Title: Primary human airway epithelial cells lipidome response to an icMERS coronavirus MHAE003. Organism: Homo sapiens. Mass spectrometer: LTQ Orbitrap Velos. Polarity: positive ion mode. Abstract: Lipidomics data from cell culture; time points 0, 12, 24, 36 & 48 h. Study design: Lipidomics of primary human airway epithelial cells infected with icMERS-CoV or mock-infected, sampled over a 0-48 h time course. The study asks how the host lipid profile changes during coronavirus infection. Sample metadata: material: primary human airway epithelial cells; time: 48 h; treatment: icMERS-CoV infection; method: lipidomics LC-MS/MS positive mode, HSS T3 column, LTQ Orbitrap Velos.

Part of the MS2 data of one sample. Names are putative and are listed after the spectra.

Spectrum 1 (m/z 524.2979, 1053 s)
506.961|3
481.231|27
478.211|2
395.314|3
383.254|13 C18H40O6P+
361.273|11 C23H37O3+
352.283|6 C21H38NO3+
339.289|78 C21H39O3+
265.252|9 C18H33O+
227.200|5 C14H27O2+
227.163|8 C13H23O3+
209.154|3
184.073|4
173.021|3
164.008|12
155.010|12 C3H8O5P+
135.117|3
123.117|3
120.966|10
108.044|4
106.050|100 C3H8NO3+
95.086|5 C7H11+
Spectrum 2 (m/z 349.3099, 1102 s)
349.310|100 C23H41O2+ (precursor)
235.242|7 C17H31+
191.179|9 C14H23+
165.164|11 C12H21+
163.148|5 C12H19+
151.148|30 C11H19+
149.132|16 C11H17+
137.132|24 C10H17+
135.117|6 C10H15+
127.112|13 C8H15O+
125.132|10 C9H17+
125.096|16 C8H13O+
123.117|39 C9H15+
123.080|18 C8H11O+
121.101|8 C9H13+
119.086|7 C9H11+
111.117|26 C8H15+
109.101|61 C8H13+
107.086|7 C8H11+
97.101|17 C7H13+
97.065|27 C6H9O+
95.086|25 C7H11+
Spectrum 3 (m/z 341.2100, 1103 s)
341.215|3 C22H29O3+ (precursor)
324.986|1
240.196|2
219.138|21 C14H19O2+
201.127|6 C14H17O+
191.107|4 C12H15O2+
179.106|3
175.112|4
173.096|5 C12H13O+
171.113|2
163.112|100 C11H15O+
163.073|2
161.096|2
151.075|26 C9H11O2+
149.096|7 C10H13O+
149.060|10 C9H9O2+
138.128|4
135.080|76 C9H11O+
124.112|2
123.044|2
107.049|27 C7H7O+
95.085|2
Spectrum 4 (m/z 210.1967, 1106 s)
210.195|19 C12H24N3+ (precursor)
193.169|8 C12H21N2+ (loss of NH3)
192.138|3
178.121|1
168.138|1
167.154|1
164.107|3
153.138|100 C9H17N2+ (loss of C3H7N)
153.110|1
152.107|2
150.127|2
150.091|3
149.120|3
148.112|4
138.128|39 C9H16N+ (loss of C3H8N2)
136.113|1
113.107|12 C6H13N2+ (loss of C6H11N)
98.096|13 C6H12N+
96.081|4 C6H10N+
Spectrum 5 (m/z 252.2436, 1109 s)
252.245|18 C15H30N3+ (precursor)
235.219|1
195.185|18 C12H23N2+ (loss of C3H7N)
180.174|13 C12H22N+ (loss of C3H8N2)
155.154|5 C9H19N2+ (loss of C6H11N)
153.138|46 C9H17N2+ (loss of C6H13N)
140.143|100 C9H18N+
138.128|10 C9H16N+
126.128|1
113.107|2
99.092|2
98.096|5 C6H12N+
96.081|1
Spectrum 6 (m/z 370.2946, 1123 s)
352.318|5
309.112|3
306.194|3
287.188|3
227.127|100 C12H19O4+
213.957|3
209.116|4
208.001|3
199.256|3
165.091|58 C10H13O2+
163.113|3
151.151|4
147.080|7 C10H11O+
139.075|5 C8H11O2+
133.086|17
121.065|55 C8H9O+
108.074|3
107.864|3
Spectrum 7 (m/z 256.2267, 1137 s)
256.226|25 C15H30NO2+ (precursor)
226.216|2
224.200|12 C14H26NO+ (loss of CH4O)
198.185|100 C12H24NO+ (loss of C3H6O)
196.206|1
182.190|5 C12H24N+ (loss of C3H6O2)
156.174|2
Spectrum 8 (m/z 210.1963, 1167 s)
210.196|19 C12H24N3+ (precursor)
194.170|1
193.170|10 C12H21N2+ (loss of NH3)
192.138|5
178.122|1
168.138|3
164.107|3
153.138|100 C9H17N2+ (loss of C3H7N)
152.106|1
150.128|2
150.091|5
149.120|3
148.112|5
138.128|41 C9H16N+ (loss of C3H8N2)
136.112|2
113.107|10 C6H13N2+ (loss of C6H11N)
110.095|1
100.942|1
98.096|14 C6H12N+
96.081|3
Spectrum 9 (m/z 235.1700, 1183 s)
235.168|100 C15H23O2+ (precursor)
217.195|2
217.158|7 C15H21O+ (loss of H2O)
207.174|4 C14H23O+ (loss of CO)
193.122|4 C12H17O2+ (loss of C3H6)
193.020|4
189.164|2 C14H21+ (loss of CH2O2)
179.107|11 C11H15O2+ (loss of C4H8)
175.112|3 C12H15O+ (loss of C3H8O)
165.091|16 C10H13O2+ (loss of C5H10)
161.096|3 C11H13O+ (loss of C4H10O)
151.075|11 C9H11O2+ (loss of C6H12)
137.132|2 C10H17+ (loss of C5H6O2)
137.060|4 C8H9O2+ (loss of C7H14)
135.080|2 C9H11O+
123.117|2 C9H15+
123.044|3 C7H7O2+
113.060|3 C6H9O2+
111.117|2 C8H15+
109.101|2 C8H13+
97.101|4 C7H13+
95.086|2 C7H11+
Spectrum 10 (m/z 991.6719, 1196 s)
510.355|1
496.339|100
478.329|16 C24H49NO6P+
313.274|2
258.109|2
184.073|76 C5H15NO4P+
104.107|58 C5H14NO+
Spectrum 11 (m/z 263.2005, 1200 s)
263.200|100 C17H27O2+ (precursor)
245.190|6 C17H25O+ (loss of H2O)
207.138|4 C13H19O2+ (loss of C4H8)
203.143|2
193.122|3 C12H17O2+ (loss of C5H10)
189.127|11 C13H17O+ (loss of C4H10O)
179.107|30 C11H15O2+ (loss of C6H12)
177.127|5 C12H17O+ (loss of C5H10O)
175.112|54 C12H15O+ (loss of C5H12O)
165.091|14 C10H13O2+ (loss of C7H14)
163.112|4 C11H15O+
161.096|13 C11H13O+
151.075|34 C9H11O2+
149.096|27 C10H13O+
147.080|9 C10H11O+
135.080|32 C9H11O+
133.065|4 C9H9O+
132.138|6
123.117|15 C9H15+
107.049|3 C7H7O+
97.101|3 C7H13+
95.086|2
Spectrum 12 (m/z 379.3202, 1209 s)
379.320|76 C24H43O3+ (precursor)
361.310|69 C24H41O2+ (loss of H2O)
343.299|26 C24H39O+ (loss of 2 H2O)
233.226|33 C17H29+
191.179|17 C14H23+
179.143|12 C12H19O+
177.164|13 C13H21+
165.163|15 C12H21+
163.148|18 C12H19+
151.148|44 C11H19+
149.132|32 C11H17+
137.132|34 C10H17+
137.096|19 C9H13O+
135.117|28 C10H15+
123.117|48 C9H15+
121.101|17 C9H13+
111.117|21 C8H15+
111.044|24 C6H7O2+
109.101|100 C8H13+
107.086|12 C8H11+
97.101|13 C7H13+
95.086|30 C7H11+
Spectrum 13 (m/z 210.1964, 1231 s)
210.196|21 C12H24N3+ (precursor)
193.170|8 C12H21N2+ (loss of NH3)
192.137|3
168.137|2
167.154|2
164.107|2
153.138|100 C9H17N2+ (loss of C3H7N)
153.110|1
151.122|2
150.128|3
150.091|4
149.120|2
148.112|4
138.127|42 C9H16N+ (loss of C3H8N2)
136.113|1
113.107|9 C6H13N2+ (loss of C6H11N)
98.096|15 C6H12N+
96.081|4 C6H10N+
Spectrum 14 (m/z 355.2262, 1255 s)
355.226|100 C23H31O3+ (precursor)
299.164|37 C19H23O3+ (loss of C4H8)
285.009|9
243.101|1
233.153|35 C15H21O2+
215.143|2 C15H19O+
189.127|1
177.091|5 C11H13O2+
175.112|1
163.112|1
163.075|1
161.096|1
151.075|2 C9H11O2+
149.096|1
149.060|10 C9H9O2+
135.080|27 C9H11O+
123.117|1
119.049|2 C8H7O+
107.049|2 C7H7O+
104.079|2
103.075|9 C5H11O2+
95.085|1
Spectrum 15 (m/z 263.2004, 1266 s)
263.200|100 C17H27O2+ (precursor)
189.127|14 C13H17O+ (loss of C4H10O)
179.107|5 C11H15O2+ (loss of C6H12)
175.112|20 C12H15O+ (loss of C5H12O)
165.091|36 C10H13O2+ (loss of C7H14)
163.112|6 C11H15O+
161.096|23 C11H13O+
151.075|29 C9H11O2+
149.096|16 C10H13O+
149.060|5 C9H9O2+
147.080|25 C10H11O+
137.060|8 C8H9O2+
135.080|67 C9H11O+
133.065|10 C9H9O+
132.138|7
123.117|22 C9H15+
123.044|5 C7H7O2+
121.065|4 C8H9O+
119.049|6 C8H7O+
107.049|19 C7H7O+
97.101|10 C7H13+
95.086|4 C7H11+
Spectrum 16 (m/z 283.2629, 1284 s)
283.263|100 C18H35O2+ (precursor)
265.253|9 C18H33O+ (loss of H2O)
264.268|5
252.268|4
247.241|8 C18H31+ (loss of 2 H2O)
177.164|3
165.164|3 C12H21+
163.148|5
157.122|3 C9H17O2+
151.148|4 C11H19+
149.132|7 C11H17+
137.132|7 C10H17+
135.117|7 C10H15+
129.091|5 C7H13O2+
123.117|15 C9H15+
121.101|7 C9H13+
111.117|7 C8H15+
109.101|20 C8H13+
107.086|5 C8H11+
99.080|4 C6H11O+
97.101|10 C7H13+
95.086|21 C7H11+
Spectrum 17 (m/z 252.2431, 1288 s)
252.244|23 C15H30N3+ (precursor)
235.218|2
210.148|1
195.185|19 C12H23N2+ (loss of C3H7N)
195.150|1
180.175|13 C12H22N+ (loss of C3H8N2)
155.154|5 C9H19N2+ (loss of C6H11N)
153.139|47 C9H17N2+ (loss of C6H13N)
140.143|100 C9H18N+
138.128|10 C9H16N+
126.128|2
113.107|2
99.092|1
98.096|6 C6H12N+
96.081|1
Spectrum 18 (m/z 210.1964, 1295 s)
193.170|9 C12H21N2+ (loss of NH3)
192.138|3
168.139|2
164.107|2
155.200|1
153.139|100 C9H17N2+ (loss of C3H7N)
151.122|1
150.128|2
150.092|4
149.121|2
148.112|2
138.128|41 C9H16N+ (loss of C3H8N2)
124.112|1
113.107|12 C6H13N2+ (loss of C6H11N)
98.096|16 C6H12N+
96.081|5 C6H10N+
Spectrum 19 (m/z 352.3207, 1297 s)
352.322|69 C22H42NO2+ (precursor)
335.294|95 C22H39O2+ (loss of NH3)
334.310|10 C22H40NO+ (loss of H2O)
317.284|17 C22H37O+ (loss of H2O + NH3)
307.299|6 C21H39O+ (loss of CH3NO)
224.201|16 C14H26NO+
223.169|6 C14H23O2+
210.185|21 C13H24NO+
209.153|11 C13H21O2+
173.132|8 C13H17+
163.148|9 C12H19+
149.132|7 C11H17+
142.159|100 C9H20N+
137.132|7 C10H17+
135.117|7 C10H15+
128.143|37 C8H18N+
123.117|14 C9H15+
121.101|9 C9H13+
109.101|28 C8H13+
107.085|6 C8H11+
97.101|8 C7H13+
95.086|37 C7H11+
Spectrum 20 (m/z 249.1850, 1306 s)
249.184|100 C16H25O2+ (precursor)
231.210|1
231.174|9 C16H23O+ (loss of H2O)
193.122|14 C12H17O2+ (loss of C4H8)
192.138|2
191.143|1 C13H19O+ (loss of C3H6O)
189.127|3 C13H17O+ (loss of C3H8O)
179.107|5 C11H15O2+ (loss of C5H10)
177.127|3 C12H17O+ (loss of C4H8O)
175.112|19 C12H15O+ (loss of C4H10O)
165.091|4 C10H13O2+ (loss of C6H12)
163.112|5 C11H15O+ (loss of C5H10O)
161.096|3 C11H13O+ (loss of C5H12O)
151.075|14 C9H11O2+ (loss of C7H14)
149.096|11 C10H13O+
147.080|4 C10H11O+
135.080|28 C9H11O+
132.138|3
123.117|2 C9H15+
123.080|2 C8H11O+
109.101|9 C8H13+
107.049|3 C7H7O+
Spectrum 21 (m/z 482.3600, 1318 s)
482.358|47 C24H53NO6P+ (precursor)
241.103|3
240.100|7 C8H19NO5P+
185.077|2
184.073|23 C5H15NO4P+
182.029|1
181.026|5 C5H10O5P+
133.086|1
125.000|5 C2H6O4P+
105.110|5
104.107|100 C5H14NO+
103.039|6
Spectrum 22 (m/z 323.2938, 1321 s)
323.293|46 C21H39O2+ (precursor)
305.281|16
291.279|12
281.284|20 C19H37O+ (loss of C2H2O)
265.252|24 C18H33O+ (loss of C3H6O)
191.179|15 C14H23+
177.164|8 C13H21+
165.164|13 C12H21+
163.148|14 C12H19+
151.148|23 C11H19+
149.132|15 C11H17+
139.111|8 C9H15O+
137.132|24 C10H17+
135.117|12 C10H15+
123.117|100 C9H15+
121.101|19 C9H13+
111.117|13 C8H15+
109.101|60 C8H13+
107.086|11 C8H11+
99.080|11 C6H11O+
97.101|15 C7H13+
95.086|32 C7H11+
Spectrum 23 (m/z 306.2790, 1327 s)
306.279|100 C20H36NO+ (precursor)
288.268|17 C20H34N+ (loss of H2O)
278.284|12 C19H36N+ (loss of CO)
236.201|4 C15H26NO+ (loss of C5H10)
226.180|8
218.190|4 C15H24N+ (loss of C5H12O)
208.169|7 C13H22NO+ (loss of C7H14)
204.174|5 C14H22N+
190.159|6 C13H20N+
180.174|28 C12H22N+
166.159|9 C11H20N+
155.143|20 C10H19O+
152.143|4 C10H18N+
141.127|9 C9H17O+
138.128|4 C9H16N+
127.112|47 C8H15O+
124.112|5 C8H14N+
123.117|7 C9H15+
113.096|13 C7H13O+
109.101|22 C8H13+
99.080|4 C6H11O+
95.086|15 C7H11+
Spectrum 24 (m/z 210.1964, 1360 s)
210.196|21 C12H24N3+ (precursor)
193.170|11 C12H21N2+ (loss of NH3)
192.138|3
178.123|1
168.139|2
167.154|1
164.106|3
156.113|1
153.138|100 C9H17N2+ (loss of C3H7N)
153.109|1
151.123|2
150.127|2
150.091|4
149.120|3
148.112|4
138.128|43 C9H16N+ (loss of C3H8N2)
136.112|2
113.107|11 C6H13N2+ (loss of C6H11N)
98.096|19 C6H12N+
96.081|5 C6H10N+
Spectrum 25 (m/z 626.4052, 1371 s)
417.207|3
341.211|100 C22H29O3+
309.206|14 C18H29O4+
305.154|1
285.148|42 C18H21O3+
267.137|1
253.144|7 C14H21O4+
235.134|4
191.107|4 C12H15O2+
189.127|2
173.096|20 C12H13O+
135.080|50 C9H11O+
133.065|5 C9H9O+
119.070|1
107.049|1
101.059|1

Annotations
1 (524.2979): C24H47NO9P+; most likely C24H46NO9P as [M+H]+. No structure assigned.
2 (349.3099): Ion formula C23H41O2+; adduct and structure open.
3 (341.2100): Ion formula C22H29O3+; adduct and structure open.
4 (210.1967): C12H24N3+; most likely C12H23N3 as [M+H]+. No structure assigned.
5 (252.2436): C15H30N3+; most likely C15H29N3 as [M+H]+. No structure assigned.
6 (370.2946): C21H40NO4+; most likely C21H36O4 as [M+NH4]+. No structure assigned. Class: Phenol ethers.
Possible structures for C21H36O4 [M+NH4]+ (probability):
  CCCCCCC(C)(C)c1ccc(OCCOCCOCCO)cc1 (0.29)
  something else (0.71)
7 (256.2267): C15H30NO2+; most likely C15H29NO2 as [M+H]+. No structure assigned.
8 (210.1963): C12H24N3+; most likely C12H23N3 as [M+H]+. No structure assigned.
9 (235.1700): C15H23O2+; most likely C15H22O2 as [M+H]+. No structure assigned.
10 (991.6719): Ion formula C48H101N2O14P2+; adduct and structure open.
11 (263.2005): Ion formula C17H27O2+; adduct and structure open.
12 (379.3202): Ion formula C24H43O3+; adduct and structure open.
13 (210.1964): C12H24N3+; most likely C12H23N3 as [M+H]+. No structure assigned.
14 (355.2262): C23H31O3+; most likely C23H30O3 as [M+H]+. No structure assigned.
15 (263.2004): Ion formula C17H27O2+; adduct and structure open.
16 (283.2629): C18H35O2+; most likely C18H34O2 as [M+H]+. No structure assigned.
17 (252.2431): C15H30N3+; most likely C15H29N3 as [M+H]+. No structure assigned.
18 (210.1964): Ion formula C12H24N3+; adduct and structure open.
19 (352.3207): Ion formula C22H42NO2+; adduct and structure open.
20 (249.1850): C16H25O2+; most likely C16H24O2 as [M+H]+. No structure assigned.
21 (482.3600): Lipid LPC O-16:0 (C24H52NO6P, [M+H]+), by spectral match.
22 (323.2938): Tentative composition C21H39O2+. Another ion of the same compound would help confirm this.
23 (306.2790): Ion formula C20H36NO+; adduct and structure open.
24 (210.1964): C12H24N3+; most likely C12H23N3 as [M+H]+. No structure assigned.
25 (626.4052): C37H56NO7+; most likely C37H52O7 as [M+NH4]+. No structure assigned.
